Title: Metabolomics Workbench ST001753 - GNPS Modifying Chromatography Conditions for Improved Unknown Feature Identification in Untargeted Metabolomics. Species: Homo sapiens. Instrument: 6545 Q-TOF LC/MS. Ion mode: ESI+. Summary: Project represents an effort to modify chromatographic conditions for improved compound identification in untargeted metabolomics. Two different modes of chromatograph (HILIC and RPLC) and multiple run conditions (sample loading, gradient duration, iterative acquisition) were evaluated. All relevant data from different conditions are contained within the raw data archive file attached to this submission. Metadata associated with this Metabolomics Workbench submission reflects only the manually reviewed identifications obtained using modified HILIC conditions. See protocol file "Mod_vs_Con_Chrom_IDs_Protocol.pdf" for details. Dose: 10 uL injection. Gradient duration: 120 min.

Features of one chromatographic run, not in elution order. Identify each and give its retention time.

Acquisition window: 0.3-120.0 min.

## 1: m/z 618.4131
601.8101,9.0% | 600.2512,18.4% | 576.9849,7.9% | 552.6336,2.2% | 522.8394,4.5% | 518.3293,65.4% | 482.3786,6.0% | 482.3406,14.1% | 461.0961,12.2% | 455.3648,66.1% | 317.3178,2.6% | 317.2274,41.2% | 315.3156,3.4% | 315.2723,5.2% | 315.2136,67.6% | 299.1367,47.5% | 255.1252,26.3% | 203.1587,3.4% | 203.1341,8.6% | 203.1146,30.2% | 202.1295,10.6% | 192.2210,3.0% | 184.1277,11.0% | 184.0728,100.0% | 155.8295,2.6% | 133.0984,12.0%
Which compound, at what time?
Fragments are those of a phosphatidylcholine. Mass fits PC 24:2, C32H60NO8P, as [M+H]+. tR 7.6 min.
Assigned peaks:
  518.3293 C26H49NO7P+ (C6H12O lost)
  482.3786 C28H53NO3P+ (C4H8O5 lost)
  482.3406 C27H49NO4P+ (C5H12O4 lost)
  455.3648 C27H52O3P+ (C5H9NO5 lost)
  315.2136 C24H27+
  184.0728 C5H15NO4P+

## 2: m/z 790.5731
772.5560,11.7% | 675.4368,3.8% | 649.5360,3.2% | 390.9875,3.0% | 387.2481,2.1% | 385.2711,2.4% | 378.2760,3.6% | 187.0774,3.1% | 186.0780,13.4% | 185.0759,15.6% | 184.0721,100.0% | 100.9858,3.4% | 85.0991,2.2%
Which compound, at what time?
Level 3: PC O-38:7 | C46H80NO7P | [M+H]+. Only the total of carbons and double bonds is known. tR 5.9 min.
Assigned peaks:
  184.0721 C5H15NO4P+

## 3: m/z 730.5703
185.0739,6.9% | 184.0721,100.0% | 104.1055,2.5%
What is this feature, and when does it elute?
Ion formula C41H81NO7P+; adduct and structure open. (p = 0.91). tR 1.2 min.
Assigned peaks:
  184.0721 C5H15NO4P+

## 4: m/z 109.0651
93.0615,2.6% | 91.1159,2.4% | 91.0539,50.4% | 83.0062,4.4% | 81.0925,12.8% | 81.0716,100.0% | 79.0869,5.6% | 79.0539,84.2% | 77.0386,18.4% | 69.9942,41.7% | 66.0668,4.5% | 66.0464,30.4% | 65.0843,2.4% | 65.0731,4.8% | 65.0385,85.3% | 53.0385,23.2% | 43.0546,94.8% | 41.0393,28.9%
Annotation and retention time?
C7H9O+; most likely C7H8O as [M+H]+. No structure assigned. (p = 0.91). tR 5.1 min.
Structure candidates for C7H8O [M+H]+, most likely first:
  Benzyl alcohol, OCc1ccccc1 0.30
  something else 0.70
Assigned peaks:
  91.0539 C7H7+ (H2O lost)
  81.0716 C6H9+ (CO lost)
  79.0539 C6H7+ (CH2O lost)
  77.0386 C6H5+ (CH4O lost)
  65.0385 C5H5+ (C2H4O lost)
  53.0385 C4H5+ (C3H4O lost)
  43.0546 C3H7+ (C4H2O lost)
  41.0393 C3H5+ (C4H4O lost)

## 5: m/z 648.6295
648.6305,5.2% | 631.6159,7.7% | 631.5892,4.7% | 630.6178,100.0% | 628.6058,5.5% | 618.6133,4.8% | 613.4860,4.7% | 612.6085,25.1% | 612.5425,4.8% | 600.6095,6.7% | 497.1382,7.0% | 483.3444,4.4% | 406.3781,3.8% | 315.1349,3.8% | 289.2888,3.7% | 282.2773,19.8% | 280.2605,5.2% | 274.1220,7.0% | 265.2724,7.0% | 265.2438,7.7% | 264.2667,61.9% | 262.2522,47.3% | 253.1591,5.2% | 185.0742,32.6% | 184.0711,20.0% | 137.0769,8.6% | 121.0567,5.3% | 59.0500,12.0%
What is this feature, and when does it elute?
Level 3: Cer 42:2;O2 | C42H81NO3 | [M+H]+. tR 1.3 min.
Assigned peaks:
  648.6305 C42H82NO3+ precursor
  630.6178 C42H80NO2+ (H2O lost)
  618.6133 C41H80NO2+ (CH2O lost)
  612.6085 C42H78NO+ (2 H2O lost)
  600.6095 C41H78NO+ (CH4O2 lost)
  282.2773 C18H36NO+
  264.2667 C18H34N+
  262.2522 C18H32N+
  59.0500 C3H7O+

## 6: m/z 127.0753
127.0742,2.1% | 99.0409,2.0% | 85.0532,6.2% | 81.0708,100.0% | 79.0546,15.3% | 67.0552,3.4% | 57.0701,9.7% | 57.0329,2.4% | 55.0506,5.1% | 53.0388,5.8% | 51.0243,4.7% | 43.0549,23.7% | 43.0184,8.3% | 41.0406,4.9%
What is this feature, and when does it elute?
C7H11O2+; most likely C7H10O2 as [M+H]+. No structure assigned. (p = 0.91). tR 13.2 min.
Assigned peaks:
  127.0742 C7H11O2+ precursor
  81.0708 C6H9+ (CH2O2 lost)
  79.0546 C6H7+ (CH4O2 lost)
  57.0701 C4H9+ (C3H2O2 lost)
  53.0388 C4H5+ (C3H6O2 lost)
  51.0243 C4H3+ (C3H8O2 lost)
  43.0549 C3H7+ (C4H4O2 lost)
  43.0184 C2H3O+ (C5H8O lost)

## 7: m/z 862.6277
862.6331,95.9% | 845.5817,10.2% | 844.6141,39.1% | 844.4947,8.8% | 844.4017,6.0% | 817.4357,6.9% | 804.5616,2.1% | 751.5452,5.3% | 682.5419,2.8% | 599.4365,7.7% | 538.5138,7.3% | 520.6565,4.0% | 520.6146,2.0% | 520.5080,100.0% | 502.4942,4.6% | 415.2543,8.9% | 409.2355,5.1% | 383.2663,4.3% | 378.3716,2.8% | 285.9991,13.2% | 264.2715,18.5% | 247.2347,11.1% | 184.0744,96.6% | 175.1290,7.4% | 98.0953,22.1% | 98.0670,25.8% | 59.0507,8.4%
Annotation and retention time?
Lipid: PC 42:6 (C50H88NO8P, [M+H]+). tR 2.2 min.
Assigned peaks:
  862.6331 C50H89NO8P+ precursor
  844.6141 C50H87NO7P+ (H2O lost)
  520.5080 C34H66NO2+
  502.4942 C34H64NO+
  264.2715 C18H34N+
  98.0953 C6H12N+
  59.0507 C3H7O+

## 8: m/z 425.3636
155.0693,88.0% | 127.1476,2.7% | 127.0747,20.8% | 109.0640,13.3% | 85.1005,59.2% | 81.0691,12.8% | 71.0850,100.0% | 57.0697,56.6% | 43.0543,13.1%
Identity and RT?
C26H48O4, seen as [M+H]+. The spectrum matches DINCH, CC(C)CCCCCCOC(=O)C1CCCCC1C(=O)OCCCCCCC(C)C (MSI level 2). tR 13.7 min.
Assigned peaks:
  155.0693 C8H11O3+
  127.1476 C9H19+ from *CCCCCCC(C)C
  127.0747 C7H11O2+
  109.0640 C7H9O+
  85.1005 C6H13+ from *CCCC(C)C
  81.0691 C6H9+
  71.0850 C5H11+ from *CCC(C)C
  57.0697 C4H9+ from *CC(C)C

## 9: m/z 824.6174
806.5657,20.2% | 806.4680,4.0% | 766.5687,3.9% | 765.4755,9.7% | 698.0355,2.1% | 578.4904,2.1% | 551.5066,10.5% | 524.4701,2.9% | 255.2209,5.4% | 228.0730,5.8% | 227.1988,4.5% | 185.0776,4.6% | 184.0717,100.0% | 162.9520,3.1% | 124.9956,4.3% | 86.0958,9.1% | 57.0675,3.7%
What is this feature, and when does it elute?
Ion formula C47H87NO8P+; adduct and structure open. Class: Glycerophospholipids. (p = 0.99). tR 1.3 min.
Assigned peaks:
  551.5066 C35H67O4+
  227.1988 C14H27O2+
  184.0717 C5H15NO4P+
  86.0958 C5H12N+

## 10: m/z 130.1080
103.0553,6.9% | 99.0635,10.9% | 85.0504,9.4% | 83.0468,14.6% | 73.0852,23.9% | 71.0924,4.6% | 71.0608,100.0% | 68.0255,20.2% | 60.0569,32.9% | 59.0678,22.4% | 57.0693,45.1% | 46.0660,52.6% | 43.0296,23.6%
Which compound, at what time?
C4H12N5+; most likely C4H11N5 as [M+H]+. No structure assigned. (p = 0.99). tR 5.3 min.
Assigned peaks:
  71.0608 C3H7N2+ (CH5N3 lost)
  46.0660 C2H8N+ (C2H4N4 lost)

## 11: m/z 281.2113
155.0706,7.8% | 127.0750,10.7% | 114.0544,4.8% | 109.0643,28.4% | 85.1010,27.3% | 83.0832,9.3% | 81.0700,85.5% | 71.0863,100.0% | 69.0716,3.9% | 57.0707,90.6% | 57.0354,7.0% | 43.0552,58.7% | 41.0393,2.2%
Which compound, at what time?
Ion formula C17H29O3+; adduct and structure open. (p = 0.99). tR 24.5 min.
Assigned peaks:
  155.0706 C8H11O3+ (C9H18 lost)
  127.0750 C7H11O2+ (C10H18O lost)
  109.0643 C7H9O+ (C10H20O2 lost)
  85.1010 C6H13+ (C11H16O3 lost)
  81.0700 C6H9+
  71.0863 C5H11+
  57.0707 C4H9+
  43.0552 C3H7+

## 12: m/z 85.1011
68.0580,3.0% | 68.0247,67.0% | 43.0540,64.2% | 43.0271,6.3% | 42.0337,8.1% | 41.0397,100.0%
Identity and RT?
Ion formula C6H13+; adduct and structure open. (p = 0.98). tR 6.0 min.
Assigned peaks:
  43.0540 C3H7+ (C3H6 lost)
  41.0397 C3H5+ (C3H8 lost)

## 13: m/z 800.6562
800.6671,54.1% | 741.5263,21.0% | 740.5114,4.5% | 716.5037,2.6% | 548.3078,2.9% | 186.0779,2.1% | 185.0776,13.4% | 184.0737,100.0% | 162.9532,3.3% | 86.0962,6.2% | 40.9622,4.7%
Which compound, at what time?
ether phosphatidylcholine; PC O-38:2; C46H90NO7P; [M+H]+. Only the total of carbons and double bonds is known. tR 10.5 min.
Assigned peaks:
  184.0737 C5H15NO4P+
  86.0962 C5H12N+

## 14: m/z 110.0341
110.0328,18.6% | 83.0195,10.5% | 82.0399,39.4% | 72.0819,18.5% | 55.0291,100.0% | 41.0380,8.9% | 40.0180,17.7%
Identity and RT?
C4H4N3O+; most likely C4H3N3O as [M+H]+. No structure assigned. (p = 0.93). tR 5.3 min.
Structure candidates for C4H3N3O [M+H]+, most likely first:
  N=C1N=CC=NC1=O (in silico) 0.08
  N=C1C=NC=NC1=O (in silico) 0.04
  4-hydroxy-1H-imidazole-5-carbonitrile, N#Cc1[nH]cnc1O 0.03
  Imidazooxazole, C1=NC2=NCOC2=N1 0.03
  something else 0.82
Assigned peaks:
  82.0399 C3H4N3+ (CO lost)
  55.0291 C2H3N2+ (C2HNO lost)
  40.0180 C2H2N+ (C2H2N2O lost)

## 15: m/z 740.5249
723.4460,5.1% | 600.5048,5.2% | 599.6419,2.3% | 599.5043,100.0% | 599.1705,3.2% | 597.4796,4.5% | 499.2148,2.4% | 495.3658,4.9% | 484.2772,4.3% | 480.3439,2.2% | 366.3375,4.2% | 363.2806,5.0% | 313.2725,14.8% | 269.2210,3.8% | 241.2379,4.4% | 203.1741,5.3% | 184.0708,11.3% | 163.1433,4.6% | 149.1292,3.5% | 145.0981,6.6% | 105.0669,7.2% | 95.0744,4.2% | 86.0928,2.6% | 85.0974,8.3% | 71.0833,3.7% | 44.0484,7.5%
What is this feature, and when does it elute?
Ion formula C41H75NO8P+; adduct and structure open. (p = 1.00). tR 1.2 min.
Assigned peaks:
  599.5043 C39H67O4+ (C2H8NO4P lost)
  366.3375 C23H44NO2+
  313.2725 C19H37O3+
  44.0484 C2H6N+

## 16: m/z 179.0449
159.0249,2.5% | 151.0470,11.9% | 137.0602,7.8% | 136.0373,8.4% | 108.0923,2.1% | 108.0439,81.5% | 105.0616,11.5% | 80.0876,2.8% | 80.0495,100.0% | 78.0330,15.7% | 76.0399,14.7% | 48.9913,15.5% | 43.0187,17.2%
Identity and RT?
C8H7N2O3+; most likely C8H6N2O3 as [M+H]+. No structure assigned. (p = 0.94). tR 14.7 min.
Assigned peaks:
  108.0439 C6H6NO+ (C2HNO2 lost)
  80.0495 C5H6N+ (C3HNO3 lost)
  78.0330 C5H4N+ (C3H3NO3 lost)
  48.9913 HO3+ (C8H6N2 lost)
  43.0187 C2H3O+ (C6H4N2O2 lost)

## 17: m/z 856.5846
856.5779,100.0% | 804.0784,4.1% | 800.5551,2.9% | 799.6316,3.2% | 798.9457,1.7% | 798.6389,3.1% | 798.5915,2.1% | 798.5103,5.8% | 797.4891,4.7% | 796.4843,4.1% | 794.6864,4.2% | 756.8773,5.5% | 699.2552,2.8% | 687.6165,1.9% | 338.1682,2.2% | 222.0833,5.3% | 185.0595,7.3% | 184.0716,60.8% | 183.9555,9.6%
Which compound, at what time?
Lipid: PC 42:9 (C50H82NO8P, [M+H]+). tR 2.1 min.
Assigned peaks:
  856.5779 C50H83NO8P+ precursor
  800.5551 C47H79NO7P+ (C3H4O lost)
  798.5103 C46H73NO8P+ (C4H10 lost)
  184.0716 C5H15NO4P+
